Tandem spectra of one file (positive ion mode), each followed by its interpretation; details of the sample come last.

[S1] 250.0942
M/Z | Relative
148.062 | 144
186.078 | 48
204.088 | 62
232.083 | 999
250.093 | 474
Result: Ion C10H12N5O3+, likely [M+H]+ of C10H11N5O3; structure open. Estimated probability 0.97. tR 58 s.
Possible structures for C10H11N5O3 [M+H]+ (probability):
- O=C(O)C(=CCNc1ncnc2nc[nH]c12)CO (in silico) (0.08)
- 8,5'-Cyclo-2'-deoxyadenosine, Nc1ncnc2c1nc1n2C2CC(O)C(O2)C1O (0.06)
- not listed (0.86)

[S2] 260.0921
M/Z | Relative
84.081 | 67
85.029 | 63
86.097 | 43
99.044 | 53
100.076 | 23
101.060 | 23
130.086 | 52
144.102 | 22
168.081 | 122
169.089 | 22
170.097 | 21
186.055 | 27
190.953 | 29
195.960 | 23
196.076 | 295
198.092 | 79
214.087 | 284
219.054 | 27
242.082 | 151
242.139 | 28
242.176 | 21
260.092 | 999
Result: Peaks explained: 214.087 C13H12NO2+, 196.076 C13H10NO+. Ion C14H14NO4+, likely [M+H]+ of C14H13NO4; structure open. Estimated probability 0.85. tR 66 s.

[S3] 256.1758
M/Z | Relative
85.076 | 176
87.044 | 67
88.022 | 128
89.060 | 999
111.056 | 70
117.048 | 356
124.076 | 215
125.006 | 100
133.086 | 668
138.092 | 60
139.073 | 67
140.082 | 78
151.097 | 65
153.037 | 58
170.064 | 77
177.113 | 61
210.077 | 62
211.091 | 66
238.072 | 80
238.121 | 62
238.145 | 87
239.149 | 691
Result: Fragment formulas: 239.149 C10H23O6+, 89.060 C4H9O2+. Composition C10H26NO6+; not identified further. Estimated probability 1.00. tR 76 s.

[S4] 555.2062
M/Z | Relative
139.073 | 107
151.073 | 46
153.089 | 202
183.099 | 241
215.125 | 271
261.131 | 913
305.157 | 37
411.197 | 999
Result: Not annotated. tR 105 s.

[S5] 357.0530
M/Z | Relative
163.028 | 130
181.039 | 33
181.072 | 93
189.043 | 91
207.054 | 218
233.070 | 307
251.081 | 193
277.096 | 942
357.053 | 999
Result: Not annotated. tR 111 s.

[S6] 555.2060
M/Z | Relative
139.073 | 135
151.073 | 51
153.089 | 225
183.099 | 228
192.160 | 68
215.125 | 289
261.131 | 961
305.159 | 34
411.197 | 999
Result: No annotation. tR 111 s.

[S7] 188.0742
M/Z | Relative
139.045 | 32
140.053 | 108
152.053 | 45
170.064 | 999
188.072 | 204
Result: Peaks explained: 170.064 C8H12NOS+, 152.053 C8H10NS+, 140.053 C7H10NS+. Composition C8H14NO2S+; not identified further. Class: Azoles. Estimated probability 1.00. tR 133 s.

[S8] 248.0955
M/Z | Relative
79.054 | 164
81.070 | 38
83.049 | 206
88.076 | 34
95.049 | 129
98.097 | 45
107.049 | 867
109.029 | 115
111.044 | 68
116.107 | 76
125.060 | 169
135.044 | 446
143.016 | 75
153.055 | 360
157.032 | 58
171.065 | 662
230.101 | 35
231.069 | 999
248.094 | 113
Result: Fragments: 231.069 C10H15O4S+, 107.049 C7H7O+. Tentative composition C10H18NO4S+. Estimated probability 0.77. tR 145 s.

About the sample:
Source given for the study: environmental samples
Acquired on: Q Exactive
Preparation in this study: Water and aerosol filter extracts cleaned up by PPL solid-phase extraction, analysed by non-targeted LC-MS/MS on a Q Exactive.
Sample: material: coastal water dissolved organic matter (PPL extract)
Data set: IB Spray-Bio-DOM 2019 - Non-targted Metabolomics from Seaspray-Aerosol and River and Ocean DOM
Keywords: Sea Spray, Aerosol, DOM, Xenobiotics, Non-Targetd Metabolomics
